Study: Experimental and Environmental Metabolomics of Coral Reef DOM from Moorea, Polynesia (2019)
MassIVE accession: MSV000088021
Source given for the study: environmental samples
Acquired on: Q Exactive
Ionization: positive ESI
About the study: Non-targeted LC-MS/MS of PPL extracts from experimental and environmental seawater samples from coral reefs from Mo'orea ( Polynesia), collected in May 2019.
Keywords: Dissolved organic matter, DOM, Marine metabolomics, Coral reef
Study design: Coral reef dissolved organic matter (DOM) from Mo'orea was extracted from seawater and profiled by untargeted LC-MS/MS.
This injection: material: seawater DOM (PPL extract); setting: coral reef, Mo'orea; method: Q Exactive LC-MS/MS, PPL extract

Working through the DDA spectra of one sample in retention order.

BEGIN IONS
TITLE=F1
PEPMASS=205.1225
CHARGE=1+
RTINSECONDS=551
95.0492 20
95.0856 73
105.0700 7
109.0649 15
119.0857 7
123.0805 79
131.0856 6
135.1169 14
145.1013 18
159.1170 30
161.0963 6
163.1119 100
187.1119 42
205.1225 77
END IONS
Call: Ion formula C13H17O2+; adduct and structure open. May be an in-source fragment.
Peaks:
- 95.0492: C6H7O+ loss of C7H10O
- 95.0856: C7H11+ loss of C6H6O2
- 105.0700: C8H9+ loss of C5H8O2
- 109.0649: C7H9O+ loss of C6H8O
- 119.0857: C9H11+ loss of C4H6O2
- 131.0856: C10H11+ loss of C3H6O2
- 135.1169: C10H15+ loss of C3H2O2
- 145.1013: C11H13+ loss of C2H4O2
- 159.1170: C12H15+ loss of CH2O2
- 161.0963: C11H13O+ loss of C2H4O
- 163.1119: C11H15O+ loss of C2H2O
- 187.1119: C13H15O+ loss of H2O
- 205.1225: C13H17O2+ precursor

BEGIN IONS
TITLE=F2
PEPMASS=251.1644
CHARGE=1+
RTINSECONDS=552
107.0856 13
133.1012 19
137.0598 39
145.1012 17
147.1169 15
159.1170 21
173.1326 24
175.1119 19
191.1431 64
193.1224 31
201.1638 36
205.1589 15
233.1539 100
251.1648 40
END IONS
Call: Likely formula C15H22O3 ([M+H]+, ion C15H23O3+).
Peaks:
- 107.0856: C8H11+ loss of C7H12O3
- 133.1012: C10H13+ loss of C5H10O3
- 137.0598: C8H9O2+ loss of C7H14O
- 145.1012: C11H13+ loss of C4H10O3
- 147.1169: C11H15+ loss of C4H8O3
- 159.1170: C12H15+ loss of C3H8O3
- 173.1326: C13H17+ loss of C2H6O3
- 175.1119: C12H15O+ loss of C3H8O2
- 191.1431: C13H19O+ loss of C2H4O2
- 193.1224: C12H17O2+ loss of C3H6O
- 205.1589: C14H21O+ loss of CH2O2
- 233.1539: C15H21O2+ loss of H2O
- 251.1648: C15H23O3+ precursor

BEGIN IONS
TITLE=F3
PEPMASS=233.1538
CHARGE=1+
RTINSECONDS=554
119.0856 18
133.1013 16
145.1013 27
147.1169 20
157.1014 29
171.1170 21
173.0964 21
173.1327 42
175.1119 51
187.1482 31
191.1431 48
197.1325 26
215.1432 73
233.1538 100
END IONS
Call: Ion formula C15H21O2+; adduct and structure open.
Peaks:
- 119.0856: C9H11+ loss of C6H10O2
- 133.1013: C10H13+ loss of C5H8O2
- 145.1013: C11H13+ loss of C4H8O2
- 147.1169: C11H15+ loss of C4H6O2
- 157.1014: C12H13+ loss of C3H8O2
- 171.1170: C13H15+ loss of C2H6O2
- 173.0964: C12H13O+ loss of C3H8O
- 173.1327: C13H17+ loss of C2H4O2
- 175.1119: C12H15O+ loss of C3H6O
- 187.1482: C14H19+ loss of CH2O2
- 191.1431: C13H19O+ loss of C2H2O
- 197.1325: C15H17+ loss of 2 H2O
- 215.1432: C15H19O+ loss of H2O
- 233.1538: C15H21O2+ precursor

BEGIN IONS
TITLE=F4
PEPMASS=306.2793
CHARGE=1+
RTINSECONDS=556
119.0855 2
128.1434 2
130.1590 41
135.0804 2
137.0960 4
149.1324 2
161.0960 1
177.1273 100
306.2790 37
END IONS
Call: Likely formula C20H35NO ([M+H]+, ion C20H36NO+).
Peaks:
- 130.1590: C8H20N+ loss of C12H16O
- 177.1273: C12H17O+ loss of C8H19N
- 306.2790: C20H36NO+ precursor
Chance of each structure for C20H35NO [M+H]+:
- 0.34 2-tert-butyl-6-[(dibutylamino)methyl]-4-methylphenol, CCCCN(CCCC)Cc1cc(C)cc(C(C)(C)C)c1O
- 0.04 2-tert-butyl-4-[(dibutylamino)methyl]-6-methylphenol, CCCCN(CCCC)Cc1cc(C)c(O)c(C(C)(C)C)c1
- 0.62 not listed

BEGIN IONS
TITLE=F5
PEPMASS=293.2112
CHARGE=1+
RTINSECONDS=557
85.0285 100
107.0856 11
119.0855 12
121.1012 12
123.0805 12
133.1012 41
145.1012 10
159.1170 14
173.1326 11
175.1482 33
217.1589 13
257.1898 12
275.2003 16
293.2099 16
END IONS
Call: Ion formula C18H29O3+; adduct and structure open.
Peaks:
- 85.0285: C4H5O2+
- 107.0856: C8H11+ loss of C10H18O3
- 119.0855: C9H11+ loss of C9H18O3
- 133.1012: C10H13+ loss of C8H16O3
- 145.1012: C11H13+ loss of C7H16O3
- 159.1170: C12H15+ loss of C6H14O3
- 173.1326: C13H17+ loss of C5H12O3
- 175.1482: C13H19+ loss of C5H10O3
- 217.1589: C15H21O+ loss of C3H8O2
- 257.1898: C18H25O+ loss of 2 H2O
- 275.2003: C18H27O2+ loss of H2O
- 293.2099: C18H29O3+ precursor

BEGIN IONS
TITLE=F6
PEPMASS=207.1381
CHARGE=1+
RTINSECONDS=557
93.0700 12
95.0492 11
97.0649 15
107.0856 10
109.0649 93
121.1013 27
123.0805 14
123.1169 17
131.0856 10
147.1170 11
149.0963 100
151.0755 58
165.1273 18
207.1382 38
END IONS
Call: Ion formula C13H19O2+; adduct and structure open.
Peaks:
- 93.0700: C7H9+ loss of C6H10O2
- 95.0492: C6H7O+ loss of C7H12O
- 97.0649: C6H9O+ loss of C7H10O
- 107.0856: C8H11+ loss of C5H8O2
- 109.0649: C7H9O+ loss of C6H10O
- 123.1169: C9H15+ loss of C4H4O2
- 131.0856: C10H11+ loss of C3H8O2
- 147.1170: C11H15+ loss of C2H4O2
- 149.0963: C10H13O+ loss of C3H6O
- 151.0755: C9H11O2+ loss of C4H8
- 165.1273: C11H17O+ loss of C2H2O
- 207.1382: C13H19O2+ precursor

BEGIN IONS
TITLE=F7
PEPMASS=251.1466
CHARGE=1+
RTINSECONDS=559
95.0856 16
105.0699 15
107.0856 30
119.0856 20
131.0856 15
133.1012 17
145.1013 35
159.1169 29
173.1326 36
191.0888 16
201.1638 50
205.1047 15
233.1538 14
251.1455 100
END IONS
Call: Best ion formula, uncertain: C15H23OS+.
Peaks:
- 95.0856: C7H11+ loss of C8H12OS
- 105.0699: C8H9+ loss of C7H14OS
- 107.0856: C8H11+ loss of C7H12OS
- 119.0856: C9H11+ loss of C6H12OS
- 131.0856: C10H11+ loss of C5H12OS
- 133.1012: C10H13+ loss of C5H10OS
- 145.1013: C11H13+ loss of C4H10OS
- 159.1169: C12H15+ loss of C3H8OS
- 173.1326: C13H17+ loss of C2H6OS
- 191.0888: C12H15S+ loss of C3H8O
- 201.1638: C15H21+ loss of H2OS
- 205.1047: C13H17S+ loss of C2H6O
- 251.1455: C15H23OS+ precursor

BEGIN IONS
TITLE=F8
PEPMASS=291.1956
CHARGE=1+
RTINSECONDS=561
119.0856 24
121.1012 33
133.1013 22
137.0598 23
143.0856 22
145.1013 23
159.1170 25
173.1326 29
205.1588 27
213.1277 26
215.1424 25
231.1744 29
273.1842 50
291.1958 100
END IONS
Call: Level 3: related to the [M+H]+ ion of Eremofortin B, C=C(C)C1CC2(C)C(=CC1=O)C1OC1C(O)C2C, with +C3H6 (+42.0470 Da). (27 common, 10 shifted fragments) So [M+H]+ of C18H26O3. The scaffold is a hypothesis.
Peaks:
- 119.0856: C9H11+ loss of C9H16O3
- 133.1013: C10H13+ loss of C8H14O3
- 137.0598: C8H9O2+ loss of C10H18O
- 143.0856: C11H11+ loss of C7H16O3
- 145.1013: C11H13+ loss of C7H14O3
- 159.1170: C12H15+ loss of C6H12O3
- 173.1326: C13H17+ loss of C5H10O3
- 205.1588: C14H21O+ loss of C4H6O2
- 213.1277: C15H17O+ loss of C3H10O2
- 215.1424: C15H19O+ loss of C3H8O2
- 231.1744: C16H23O+ loss of C2H4O2
- 273.1842: C18H25O2+ loss of H2O
- 291.1958: C18H27O3+ precursor

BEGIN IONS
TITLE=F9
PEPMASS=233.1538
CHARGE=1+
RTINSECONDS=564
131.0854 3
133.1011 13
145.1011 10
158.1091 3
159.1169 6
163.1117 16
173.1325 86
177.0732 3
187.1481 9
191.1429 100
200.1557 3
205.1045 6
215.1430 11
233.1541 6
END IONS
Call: Ion formula C15H21O2+; adduct and structure open.
Peaks:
- 133.1011: C10H13+ loss of C5H8O2
- 145.1011: C11H13+ loss of C4H8O2
- 159.1169: C12H15+ loss of C3H6O2
- 163.1117: C11H15O+ loss of C4H6O
- 173.1325: C13H17+ loss of C2H4O2
- 187.1481: C14H19+ loss of CH2O2
- 191.1429: C13H19O+ loss of C2H2O
- 215.1430: C15H19O+ loss of H2O
- 233.1541: C15H21O2+ precursor

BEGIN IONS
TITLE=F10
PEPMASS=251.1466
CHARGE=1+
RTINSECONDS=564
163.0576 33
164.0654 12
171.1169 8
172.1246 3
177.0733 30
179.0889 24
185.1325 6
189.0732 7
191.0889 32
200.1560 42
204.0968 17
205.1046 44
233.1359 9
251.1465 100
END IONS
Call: Best ion formula, uncertain: C15H23OS+.
Peaks:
- 163.0576: C10H11S+ loss of C5H12O
- 164.0654: C10H12S+•
- 171.1169: C13H15+ loss of C2H8OS
- 177.0733: C11H13S+ loss of C4H10O
- 179.0889: C11H15S+ loss of C4H8O
- 185.1325: C14H17+ loss of CH6OS
- 189.0732: C12H13S+ loss of C3H10O
- 191.0889: C12H15S+ loss of C3H8O
- 200.1560: C15H20+•
- 204.0968: C13H16S+•
- 205.1046: C13H17S+ loss of C2H6O
- 233.1359: C15H21S+ loss of H2O
- 251.1465: C15H23OS+ precursor

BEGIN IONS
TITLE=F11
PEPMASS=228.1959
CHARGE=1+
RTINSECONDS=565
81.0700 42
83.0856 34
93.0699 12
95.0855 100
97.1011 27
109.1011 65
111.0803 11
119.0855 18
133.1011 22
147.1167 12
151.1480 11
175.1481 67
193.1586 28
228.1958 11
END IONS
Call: Ion formula C13H26NO2+; adduct and structure open.
Peaks:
- 81.0700: C6H9+ loss of C7H17NO2
- 83.0856: C6H11+ loss of C7H15NO2
- 93.0699: C7H9+ loss of C6H17NO2
- 95.0855: C7H11+ loss of C6H15NO2
- 97.1011: C7H13+ loss of C6H13NO2
- 109.1011: C8H13+ loss of C5H13NO2
- 111.0803: C7H11O+ loss of C6H15NO
- 119.0855: C9H11+ loss of C4H15NO2
- 133.1011: C10H13+ loss of C3H13NO2
- 147.1167: C11H15+ loss of C2H11NO2
- 151.1480: C11H19+ loss of C2H7NO2
- 175.1481: C13H19+ loss of 2 H2O + NH3
- 193.1586: C13H21O+ loss of H2O + NH3
- 228.1958: C13H26NO2+ precursor

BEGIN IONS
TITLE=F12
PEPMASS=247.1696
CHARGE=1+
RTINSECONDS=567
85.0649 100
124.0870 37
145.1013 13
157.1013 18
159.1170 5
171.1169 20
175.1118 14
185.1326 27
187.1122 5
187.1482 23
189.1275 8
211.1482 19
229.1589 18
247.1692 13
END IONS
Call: Ion formula C16H23O2+; adduct and structure open.
Peaks:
- 85.0649: C5H9O+ loss of C11H14O
- 145.1013: C11H13+ loss of C5H10O2
- 157.1013: C12H13+ loss of C4H10O2
- 159.1170: C12H15+ loss of C4H8O2
- 171.1169: C13H15+ loss of C3H8O2
- 175.1118: C12H15O+ loss of C4H8O
- 185.1326: C14H17+ loss of C2H6O2
- 187.1122: C13H15O+ loss of C3H8O
- 187.1482: C14H19+ loss of C2H4O2
- 189.1275: C13H17O+ loss of C3H6O
- 211.1482: C16H19+ loss of 2 H2O
- 229.1589: C16H21O+ loss of H2O
- 247.1692: C16H23O2+ precursor

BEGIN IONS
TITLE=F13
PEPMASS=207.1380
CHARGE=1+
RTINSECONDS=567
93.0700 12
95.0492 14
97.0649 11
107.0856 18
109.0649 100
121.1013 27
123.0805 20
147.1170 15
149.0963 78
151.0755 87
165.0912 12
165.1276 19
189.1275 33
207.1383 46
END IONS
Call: Ion formula C13H19O2+; adduct and structure open.
Peaks:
- 93.0700: C7H9+ loss of C6H10O2
- 95.0492: C6H7O+ loss of C7H12O
- 97.0649: C6H9O+ loss of C7H10O
- 107.0856: C8H11+ loss of C5H8O2
- 109.0649: C7H9O+ loss of C6H10O
- 147.1170: C11H15+ loss of C2H4O2
- 149.0963: C10H13O+ loss of C3H6O
- 151.0755: C9H11O2+ loss of C4H8
- 165.0912: C10H13O2+ loss of C3H6
- 165.1276: C11H17O+ loss of C2H2O
- 189.1275: C13H17O+ loss of H2O
- 207.1383: C13H19O2+ precursor

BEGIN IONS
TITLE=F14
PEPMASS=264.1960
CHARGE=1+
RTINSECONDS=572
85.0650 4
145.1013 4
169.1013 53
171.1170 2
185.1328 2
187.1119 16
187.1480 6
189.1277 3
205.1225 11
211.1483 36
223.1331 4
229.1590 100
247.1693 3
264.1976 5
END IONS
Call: Ion formula C16H26NO2+; adduct and structure open.
Peaks:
- 85.0650: C5H9O+ loss of C11H17NO
- 145.1013: C11H13+ loss of C5H13NO2
- 169.1013: C13H13+ loss of C3H13NO2
- 187.1119: C13H15O+ loss of C3H11NO
- 187.1480: C14H19+ loss of C2H7NO2
- 205.1225: C13H17O2+ loss of C3H9N
- 211.1483: C16H19+ loss of 2 H2O + NH3
- 229.1590: C16H21O+ loss of H2O + NH3
- 264.1976: C16H26NO2+ precursor

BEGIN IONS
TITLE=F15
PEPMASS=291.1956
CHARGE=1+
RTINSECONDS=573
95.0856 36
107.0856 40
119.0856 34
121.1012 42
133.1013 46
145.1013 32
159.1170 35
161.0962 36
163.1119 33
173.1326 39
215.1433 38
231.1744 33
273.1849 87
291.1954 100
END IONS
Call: Level 3: related to the [M+H]+ ion of Medrysone, CC(=O)C1CCC2C3CC(C)C4=CC(=O)CCC4(C)C3C(O)CC12C, with -C4H6 (-54.0470 Da). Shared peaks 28, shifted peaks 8. That gives C18H26O3 ([M+H]+). The scaffold is a hypothesis.
Peaks:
- 95.0856: C7H11+ loss of C11H16O3
- 107.0856: C8H11+ loss of C10H16O3
- 119.0856: C9H11+ loss of C9H16O3
- 133.1013: C10H13+ loss of C8H14O3
- 145.1013: C11H13+ loss of C7H14O3
- 159.1170: C12H15+ loss of C6H12O3
- 161.0962: C11H13O+ loss of C7H14O2
- 163.1119: C11H15O+ loss of C7H12O2
- 173.1326: C13H17+ loss of C5H10O3
- 215.1433: C15H19O+ loss of C3H8O2
- 231.1744: C16H23O+ loss of C2H4O2
- 273.1849: C18H25O2+ loss of H2O
- 291.1954: C18H27O3+ precursor

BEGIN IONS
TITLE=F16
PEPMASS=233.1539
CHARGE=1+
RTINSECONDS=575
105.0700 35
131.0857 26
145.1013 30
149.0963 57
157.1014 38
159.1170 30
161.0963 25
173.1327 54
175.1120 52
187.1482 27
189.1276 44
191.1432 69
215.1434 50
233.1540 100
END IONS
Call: Ion formula C15H21O2+; adduct and structure open.
Peaks:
- 105.0700: C8H9+ loss of C7H12O2
- 131.0857: C10H11+ loss of C5H10O2
- 145.1013: C11H13+ loss of C4H8O2
- 149.0963: C10H13O+ loss of C5H8O
- 157.1014: C12H13+ loss of C3H8O2
- 159.1170: C12H15+ loss of C3H6O2
- 161.0963: C11H13O+ loss of C4H8O
- 173.1327: C13H17+ loss of C2H4O2
- 175.1120: C12H15O+ loss of C3H6O
- 187.1482: C14H19+ loss of CH2O2
- 189.1276: C13H17O+ loss of C2H4O
- 191.1432: C13H19O+ loss of C2H2O
- 215.1434: C15H19O+ loss of H2O
- 233.1540: C15H21O2+ precursor

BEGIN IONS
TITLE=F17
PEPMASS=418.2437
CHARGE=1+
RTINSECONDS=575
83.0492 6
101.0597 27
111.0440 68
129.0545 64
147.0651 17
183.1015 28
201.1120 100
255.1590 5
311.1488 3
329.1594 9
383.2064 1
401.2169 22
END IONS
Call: Ion formula C20H36NO8+; adduct and structure open.
Peaks:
- 83.0492: C5H7O+
- 101.0597: C5H9O2+
- 111.0440: C6H7O2+
- 129.0545: C6H9O3+
- 147.0651: C6H11O4+
- 183.1015: C10H15O3+
- 201.1120: C10H17O4+
- 255.1590: C14H23O4+ loss of C6H13NO4
- 329.1594: C16H25O7+ loss of C4H11NO
- 401.2169: C20H33O8+ loss of NH3

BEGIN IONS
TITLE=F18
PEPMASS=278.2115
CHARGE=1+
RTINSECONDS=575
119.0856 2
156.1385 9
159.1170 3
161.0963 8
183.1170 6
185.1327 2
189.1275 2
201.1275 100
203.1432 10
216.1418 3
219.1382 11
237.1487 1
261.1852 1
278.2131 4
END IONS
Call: Ion formula C17H28NO2+; adduct and structure open.
Peaks:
- 156.1385: C9H18NO+ loss of C8H10O
- 161.0963: C11H13O+ loss of C6H15NO
- 183.1170: C14H15+ loss of C3H13NO2
- 201.1275: C14H17O+ loss of C3H11NO
- 203.1432: C14H19O+ loss of C3H9NO
- 219.1382: C14H19O2+ loss of C3H9N
- 278.2131: C17H28NO2+ precursor

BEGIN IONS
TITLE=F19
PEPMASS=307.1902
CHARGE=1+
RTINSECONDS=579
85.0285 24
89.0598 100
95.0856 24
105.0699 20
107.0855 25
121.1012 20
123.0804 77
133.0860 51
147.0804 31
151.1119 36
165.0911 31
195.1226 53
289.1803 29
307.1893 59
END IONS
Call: Ion formula C18H27O4+; adduct and structure open.
Peaks:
- 85.0285: C4H5O2+
- 95.0856: C7H11+
- 105.0699: C8H9+
- 107.0855: C8H11+
- 147.0804: C10H11O+ loss of C8H16O3
- 151.1119: C10H15O+ loss of C8H12O3
- 165.0911: C10H13O2+ loss of C8H14O2
- 289.1803: C18H25O3+ loss of H2O
- 307.1893: C18H27O4+ precursor

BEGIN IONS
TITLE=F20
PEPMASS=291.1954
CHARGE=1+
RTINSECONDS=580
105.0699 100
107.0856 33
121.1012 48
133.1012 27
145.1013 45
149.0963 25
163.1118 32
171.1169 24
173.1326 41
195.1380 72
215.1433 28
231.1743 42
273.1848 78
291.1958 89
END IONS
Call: Ion formula C18H27O3+; adduct and structure open.
Peaks:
- 105.0699: C8H9+ loss of C10H18O3
- 107.0856: C8H11+ loss of C10H16O3
- 133.1012: C10H13+ loss of C8H14O3
- 145.1013: C11H13+ loss of C7H14O3
- 149.0963: C10H13O+ loss of C8H14O2
- 163.1118: C11H15O+ loss of C7H12O2
- 171.1169: C13H15+ loss of C5H12O3
- 173.1326: C13H17+ loss of C5H10O3
- 195.1380: C12H19O2+ loss of C6H8O
- 215.1433: C15H19O+ loss of C3H8O2
- 231.1743: C16H23O+ loss of C2H4O2
- 273.1848: C18H25O2+ loss of H2O
- 291.1958: C18H27O3+ precursor
